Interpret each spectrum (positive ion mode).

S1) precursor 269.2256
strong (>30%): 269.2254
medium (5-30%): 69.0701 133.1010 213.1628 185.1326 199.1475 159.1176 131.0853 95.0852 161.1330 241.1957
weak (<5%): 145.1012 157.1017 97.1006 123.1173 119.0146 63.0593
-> The ion is C20H29+. tR 427 s.
Peaks: 69.0701 C5H9+; 95.0852 C7H11+ (loss of C13H18); 97.1006 C7H13+ (loss of C13H16); 123.1173 C9H15+ (loss of C11H14); 131.0853 C10H11+ (loss of C10H18); 133.1010 C10H13+ (loss of C10H16); 145.1012 C11H13+ (loss of C9H16); 157.1017 C12H13+ (loss of C8H16); 159.1176 C12H15+ (loss of C8H14); 161.1330 C12H17+ (loss of C8H12); 185.1326 C14H17+ (loss of C6H12); 199.1475 C15H19+ (loss of C5H10); 213.1628 C16H21+ (loss of C4H8); 241.1957 C18H25+ (loss of C2H4); 269.2254 precursor

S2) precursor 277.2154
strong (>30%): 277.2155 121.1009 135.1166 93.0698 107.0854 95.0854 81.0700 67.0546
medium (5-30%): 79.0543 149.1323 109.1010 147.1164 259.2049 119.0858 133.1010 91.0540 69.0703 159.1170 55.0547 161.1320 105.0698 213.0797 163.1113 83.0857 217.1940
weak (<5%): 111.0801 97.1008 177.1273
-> Lipid FA 18:3;O (C18H30O3, [M+H-H2O]+), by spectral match. Compound class: fatty acid. tR 429 s.
Peaks: 55.0547 C4H7+; 67.0546 C5H7+; 69.0703 C5H9+; 79.0543 C6H7+ (loss of C12H22O2); 81.0700 C6H9+ (loss of C12H20O2); 83.0857 C6H11+ (loss of C12H18O2); 91.0540 C7H7+ (loss of C11H22O2); 93.0698 C7H9+ (loss of C11H20O2); 95.0854 C7H11+ (loss of C11H18O2); 97.1008 C7H13+ (loss of C11H16O2); 105.0698 C8H9+ (loss of C10H20O2); 107.0854 C8H11+ (loss of C10H18O2); 109.1010 C8H13+ (loss of C10H16O2); 111.0801 C7H11O+ (loss of C11H18O); 119.0858 C9H11+ (loss of C9H18O2); 121.1009 C9H13+ (loss of C9H16O2); 133.1010 C10H13+ (loss of C8H16O2); 135.1166 C10H15+ (loss of C8H14O2); 147.1164 C11H15+ (loss of C7H14O2); 149.1323 C11H17+ (loss of C7H12O2); 159.1170 C12H15+ (loss of C6H14O2); 161.1320 C12H17+ (loss of C6H12O2); 177.1273 C12H17O+ (loss of C6H12O); 259.2049 C18H27O+ (loss of H2O); 277.2155 precursor

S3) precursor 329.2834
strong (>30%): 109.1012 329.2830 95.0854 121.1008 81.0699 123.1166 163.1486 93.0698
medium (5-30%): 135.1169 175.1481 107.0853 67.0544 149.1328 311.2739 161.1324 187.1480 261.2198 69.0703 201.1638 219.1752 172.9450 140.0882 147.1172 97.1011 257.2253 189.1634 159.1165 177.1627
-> The ion is C23H37O+. tR 428 s.
Peaks: 67.0544 C5H7+; 69.0703 C5H9+; 81.0699 C6H9+; 93.0698 C7H9+; 95.0854 C7H11+; 97.1011 C7H13+; 107.0853 C8H11+; 109.1012 C8H13+; 121.1008 C9H13+; 123.1166 C9H15+; 135.1169 C10H15+ (loss of C13H22O); 147.1172 C11H15+ (loss of C12H22O); 149.1328 C11H17+ (loss of C12H20O); 159.1165 C12H15+ (loss of C11H22O); 161.1324 C12H17+ (loss of C11H20O); 163.1486 C12H19+ (loss of C11H18O); 175.1481 C13H19+ (loss of C10H18O); 177.1627 C13H21+ (loss of C10H16O); 187.1480 C14H19+ (loss of C9H18O); 189.1634 C14H21+ (loss of C9H16O); 201.1638 C15H21+ (loss of C8H16O); 257.2253 C19H29+ (loss of C4H8O); 311.2739 C23H35+ (loss of H2O); 329.2830 precursor

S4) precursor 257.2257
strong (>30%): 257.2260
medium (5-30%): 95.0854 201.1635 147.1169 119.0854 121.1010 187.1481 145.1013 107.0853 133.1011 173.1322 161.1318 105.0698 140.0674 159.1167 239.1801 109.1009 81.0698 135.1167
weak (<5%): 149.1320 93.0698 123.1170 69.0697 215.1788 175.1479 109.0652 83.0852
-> The ion is C19H29+. tR 427 s.
Peaks: 69.0697 C5H9+ (loss of C14H20); 81.0698 C6H9+ (loss of C13H20); 83.0852 C6H11+ (loss of C13H18); 93.0698 C7H9+ (loss of C12H20); 95.0854 C7H11+ (loss of C12H18); 105.0698 C8H9+ (loss of C11H20); 107.0853 C8H11+ (loss of C11H18); 109.1009 C8H13+ (loss of C11H16); 119.0854 C9H11+ (loss of C10H18); 121.1010 C9H13+ (loss of C10H16); 123.1170 C9H15+ (loss of C10H14); 133.1011 C10H13+ (loss of C9H16); 135.1167 C10H15+ (loss of C9H14); 145.1013 C11H13+ (loss of C8H16); 147.1169 C11H15+ (loss of C8H14); 149.1320 C11H17+ (loss of C8H12); 159.1167 C12H15+ (loss of C7H14); 161.1318 C12H17+ (loss of C7H12); 173.1322 C13H17+ (loss of C6H12); 175.1479 C13H19+ (loss of C6H10); 187.1481 C14H19+ (loss of C5H10); 201.1635 C15H21+ (loss of C4H8); 215.1788 C16H23+ (loss of C3H6); 257.2260 precursor

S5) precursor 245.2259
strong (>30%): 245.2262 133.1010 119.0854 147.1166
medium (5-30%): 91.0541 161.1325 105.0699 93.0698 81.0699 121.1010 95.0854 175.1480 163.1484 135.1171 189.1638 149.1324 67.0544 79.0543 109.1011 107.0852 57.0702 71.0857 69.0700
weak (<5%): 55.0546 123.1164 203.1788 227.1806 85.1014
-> The ion is C18H29+. tR 431 s.
Peaks: 55.0546 C4H7+ (loss of C14H22); 57.0702 C4H9+ (loss of C14H20); 67.0544 C5H7+ (loss of C13H22); 69.0700 C5H9+ (loss of C13H20); 71.0857 C5H11+ (loss of C13H18); 79.0543 C6H7+ (loss of C12H22); 81.0699 C6H9+ (loss of C12H20); 85.1014 C6H13+ (loss of C12H16); 91.0541 C7H7+ (loss of C11H22); 93.0698 C7H9+ (loss of C11H20); 95.0854 C7H11+ (loss of C11H18); 105.0699 C8H9+ (loss of C10H20); 107.0852 C8H11+ (loss of C10H18); 109.1011 C8H13+ (loss of C10H16); 119.0854 C9H11+ (loss of C9H18); 121.1010 C9H13+ (loss of C9H16); 123.1164 C9H15+ (loss of C9H14); 133.1010 C10H13+ (loss of C8H16); 135.1171 C10H15+ (loss of C8H14); 147.1166 C11H15+ (loss of C7H14); 149.1324 C11H17+ (loss of C7H12); 161.1325 C12H17+ (loss of C6H12); 163.1484 C12H19+ (loss of C6H10); 175.1480 C13H19+ (loss of C5H10); 189.1638 C14H21+ (loss of C4H8); 203.1788 C15H23+ (loss of C3H6); 245.2262 precursor

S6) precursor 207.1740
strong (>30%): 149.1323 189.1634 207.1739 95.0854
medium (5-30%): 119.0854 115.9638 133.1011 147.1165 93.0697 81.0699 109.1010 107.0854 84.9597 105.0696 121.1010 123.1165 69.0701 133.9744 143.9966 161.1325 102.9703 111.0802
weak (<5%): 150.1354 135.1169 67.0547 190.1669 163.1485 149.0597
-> The ion is C14H23O+. tR 426 s.
Peaks: 69.0701 C5H9+ (loss of C9H14O); 81.0699 C6H9+ (loss of C8H14O); 93.0697 C7H9+ (loss of C7H14O); 95.0854 C7H11+ (loss of C7H12O); 105.0696 C8H9+ (loss of C6H14O); 107.0854 C8H11+ (loss of C6H12O); 109.1010 C8H13+ (loss of C6H10O); 111.0802 C7H11O+ (loss of C7H12); 119.0854 C9H11+ (loss of C5H12O); 121.1010 C9H13+ (loss of C5H10O); 123.1165 C9H15+ (loss of C5H8O); 133.1011 C10H13+ (loss of C4H10O); 147.1165 C11H15+ (loss of C3H8O); 149.1323 C11H17+ (loss of C3H6O); 161.1325 C12H17+ (loss of C2H6O); 189.1634 C14H21+ (loss of H2O); 207.1739 precursor
Chance of each structure for C14H22O [M+H]+: alpha-Irone, CC(=O)C=CC1C(C)=CCC(C)C1(C)C: 0.10; none of these: 0.90

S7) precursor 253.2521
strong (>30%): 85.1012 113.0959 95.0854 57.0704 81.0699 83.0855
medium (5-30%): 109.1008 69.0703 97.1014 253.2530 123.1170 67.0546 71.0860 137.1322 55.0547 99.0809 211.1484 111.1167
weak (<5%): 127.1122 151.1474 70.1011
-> The ion is C17H33O+. tR 426 s.
Peaks: 55.0547 C4H7+ (loss of C13H26O); 57.0704 C4H9+ (loss of C13H24O); 67.0546 C5H7+ (loss of C12H26O); 69.0703 C5H9+ (loss of C12H24O); 71.0860 C5H11+ (loss of C12H22O); 81.0699 C6H9+ (loss of C11H24O); 83.0855 C6H11+ (loss of C11H22O); 85.1012 C6H13+ (loss of C11H20O); 95.0854 C7H11+ (loss of C10H22O); 97.1014 C7H13+ (loss of C10H20O); 99.0809 C6H11O+ (loss of C11H22); 109.1008 C8H13+ (loss of C9H20O); 111.1167 C8H15+ (loss of C9H18O); 113.0959 C7H13O+ (loss of C10H20); 123.1170 C9H15+ (loss of C8H18O); 127.1122 C8H15O+ (loss of C9H18); 137.1322 C10H17+ (loss of C7H16O); 151.1474 C11H19+ (loss of C6H14O); 253.2530 precursor

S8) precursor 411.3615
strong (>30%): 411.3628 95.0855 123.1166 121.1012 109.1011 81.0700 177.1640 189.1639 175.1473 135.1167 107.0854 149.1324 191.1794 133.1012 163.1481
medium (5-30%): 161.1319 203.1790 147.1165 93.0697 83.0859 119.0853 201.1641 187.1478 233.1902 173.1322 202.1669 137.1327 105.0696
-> The ion is C29H47O+. Class: Prenol lipids. tR 428 s.
Peaks: 81.0700 C6H9+; 83.0859 C6H11+; 93.0697 C7H9+; 95.0855 C7H11+; 105.0696 C8H9+; 107.0854 C8H11+; 109.1011 C8H13+; 119.0853 C9H11+; 121.1012 C9H13+; 123.1166 C9H15+; 133.1012 C10H13+; 135.1167 C10H15+; 137.1327 C10H17+; 147.1165 C11H15+; 149.1324 C11H17+; 161.1319 C12H17+; 163.1481 C12H19+; 173.1322 C13H17+; 175.1473 C13H19+; 177.1640 C13H21+; 187.1478 C14H19+; 189.1639 C14H21+; 191.1794 C14H23+; 201.1641 C15H21+; 203.1790 C15H23+; 233.1902 C16H25O+ (loss of C13H22); 411.3628 precursor

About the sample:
Source: Mus musculus
MS platform: Q Exactive
Study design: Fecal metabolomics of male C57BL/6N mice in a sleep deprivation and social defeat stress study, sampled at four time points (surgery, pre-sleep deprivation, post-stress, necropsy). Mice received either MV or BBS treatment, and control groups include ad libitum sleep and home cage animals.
Treatment: BBS (control)
Strain: C57BL/6N
Time: post stress
Sleep: ad libitum
Extract: methanol-water (1:1)
Latitude and longitude as deposited: 42.06 N, 87.67 W
Method: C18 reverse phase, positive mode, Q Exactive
Material: stool
Study: ONR Primary - Stool
Keywords: sleep, GNPS, ONR, Stool, Metabolomics
